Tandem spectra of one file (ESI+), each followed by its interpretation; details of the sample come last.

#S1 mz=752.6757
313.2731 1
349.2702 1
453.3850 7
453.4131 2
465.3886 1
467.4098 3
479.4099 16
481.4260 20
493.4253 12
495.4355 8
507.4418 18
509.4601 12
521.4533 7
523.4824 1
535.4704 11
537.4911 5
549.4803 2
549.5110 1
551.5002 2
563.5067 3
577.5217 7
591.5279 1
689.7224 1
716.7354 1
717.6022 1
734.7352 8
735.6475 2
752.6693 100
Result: Precursor ion composition C46H90NO6+; no structure assigned. RT = 9.7 min.
Fragment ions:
m/z 313.2731 C19H37O3+
m/z 467.4098 C29H55O4+
m/z 479.4099 C30H55O4+
m/z 481.4260 C30H57O4+
m/z 493.4253 C31H57O4+
m/z 507.4418 C32H59O4+
m/z 509.4601 C32H61O4+
m/z 535.4704 C34H63O4+
m/z 537.4911 C34H65O4+
m/z 563.5067 C36H67O4+
m/z 577.5217 C37H69O4+
m/z 735.6475 C46H87O6+
m/z 752.6693 precursor

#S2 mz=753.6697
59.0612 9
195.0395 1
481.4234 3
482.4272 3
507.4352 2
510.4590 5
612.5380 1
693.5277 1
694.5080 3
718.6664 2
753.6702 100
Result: Composition C45H89N2O6+; not identified further. This ion alone may not settle the call. RT = 9.6 min.
Fragment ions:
m/z 59.0612 C2H7N2+
m/z 481.4234 C30H57O4+
m/z 507.4352 C27H59N2O6+
m/z 753.6702 precursor

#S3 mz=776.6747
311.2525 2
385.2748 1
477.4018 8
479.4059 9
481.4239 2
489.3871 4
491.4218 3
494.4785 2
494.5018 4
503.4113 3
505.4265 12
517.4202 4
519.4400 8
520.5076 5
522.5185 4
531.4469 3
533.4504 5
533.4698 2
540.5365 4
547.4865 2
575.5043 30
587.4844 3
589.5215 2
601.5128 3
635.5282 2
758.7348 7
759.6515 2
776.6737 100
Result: Composition C48H90NO6+; not identified further. RT = 9.6 min.
Fragment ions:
m/z 385.2748 C25H37O3+
m/z 481.4239 C30H57O4+
m/z 503.4113 C32H55O4+
m/z 505.4265 C32H57O4+
m/z 519.4400 C33H59O4+
m/z 520.5076 C34H66NO2+
m/z 522.5185 C38H66+•
m/z 540.5365 C34H70NO3+
m/z 575.5043 C37H67O4+
m/z 589.5215 C38H69O4+
m/z 635.5282 C39H71O6+
m/z 759.6515 C48H87O6+
m/z 776.6737 precursor

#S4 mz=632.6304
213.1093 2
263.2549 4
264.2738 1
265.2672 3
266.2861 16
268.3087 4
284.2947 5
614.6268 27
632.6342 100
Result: Composition C42H82NO2+; not identified further. RT = 8.7 min.
Structure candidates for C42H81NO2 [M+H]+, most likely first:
N-[(E,2S,3R)-3-hydroxyoctadec-4-en-2-yl]tetracos-15-enamide, CCCCCCCCC=CCCCCCCCCCCCCCC(=O)NC(C)C(O)C=CCCCCCCCCCCCCC, p=0.30
CCCCCCCCC=CCCCCCCCCCCCCCC(=O)NCCC(O)C=CCCCCCCCCCCCCC (in silico), p=0.03
N-[(E,2R)-1-hydroxyoctadec-4-en-2-yl]tetracos-15-enamide, CCCCCCCCC=CCCCCCCCCCCCCCC(=O)NC(CO)CC=CCCCCCCCCCCCCC, p=0.03
none of these, p=0.64
Fragment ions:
m/z 266.2861 C18H36N+
m/z 284.2947 C18H38NO+
m/z 614.6268 C42H80NO+
m/z 632.6342 precursor

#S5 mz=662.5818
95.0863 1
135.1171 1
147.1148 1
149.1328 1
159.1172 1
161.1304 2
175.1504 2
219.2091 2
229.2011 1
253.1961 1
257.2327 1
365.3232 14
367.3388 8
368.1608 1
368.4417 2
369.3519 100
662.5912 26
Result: Tentative: CE 18:4 (C45H72O2, [M+NH4]+). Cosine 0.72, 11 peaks. RT = 10.4 min.
Fragment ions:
m/z 95.0863 C7H11+
m/z 135.1171 C10H15+
m/z 149.1328 C11H17+
m/z 159.1172 C12H15+
m/z 367.3388 C27H43+
m/z 369.3519 C27H45+
m/z 662.5912 precursor

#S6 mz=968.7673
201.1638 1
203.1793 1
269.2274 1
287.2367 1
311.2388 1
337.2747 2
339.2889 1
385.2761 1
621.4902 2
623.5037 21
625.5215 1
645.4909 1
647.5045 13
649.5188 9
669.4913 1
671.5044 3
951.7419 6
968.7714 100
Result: Lipid: TG 60:12 (C63H98O6, [M+NH4]+). RT = 9.9 min.
Fragment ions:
m/z 269.2274 C20H29+
m/z 337.2747 C21H37O3+
m/z 339.2889 C21H39O3+
m/z 621.4902 C41H65O4+
m/z 623.5037 C41H67O4+
m/z 647.5045 C43H67O4+
m/z 649.5188 C43H69O4+
m/z 669.4913 C45H65O4+
m/z 671.5044 C45H67O4+
m/z 951.7419 C63H99O6+
m/z 968.7714 precursor

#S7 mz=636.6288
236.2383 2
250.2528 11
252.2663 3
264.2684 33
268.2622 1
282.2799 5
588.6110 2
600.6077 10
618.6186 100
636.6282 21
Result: Cer 41:1;O2, C41H81NO3, [M+H]+; ceramide by its class-specific fragments. Only the total of carbons and double bonds is known. RT = 8.8 min.
Fragment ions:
m/z 250.2528 C17H32N+
m/z 264.2684 C18H34N+
m/z 282.2799 C18H36NO+
m/z 600.6077 C41H78NO+
m/z 618.6186 C41H80NO2+
m/z 636.6282 precursor

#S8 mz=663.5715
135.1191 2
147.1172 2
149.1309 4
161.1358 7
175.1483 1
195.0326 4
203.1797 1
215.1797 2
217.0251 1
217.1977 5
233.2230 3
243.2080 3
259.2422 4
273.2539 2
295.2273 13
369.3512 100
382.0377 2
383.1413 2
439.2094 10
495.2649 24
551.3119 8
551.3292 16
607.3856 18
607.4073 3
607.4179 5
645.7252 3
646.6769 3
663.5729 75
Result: Ion C45H75O3+, likely [M+H]+ of C45H74O3; structure open. RT = 10.1 min.
Fragment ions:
m/z 295.2273 C18H31O3+
m/z 369.3512 C27H45+
m/z 663.5729 precursor

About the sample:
Species: Homo sapiens
Run details: treatment: aromatase inhibitor therapy; clinical group: stopped therapy within 6 months due to arthralgia; material: serum; method: positive mode; time: 3 months
Data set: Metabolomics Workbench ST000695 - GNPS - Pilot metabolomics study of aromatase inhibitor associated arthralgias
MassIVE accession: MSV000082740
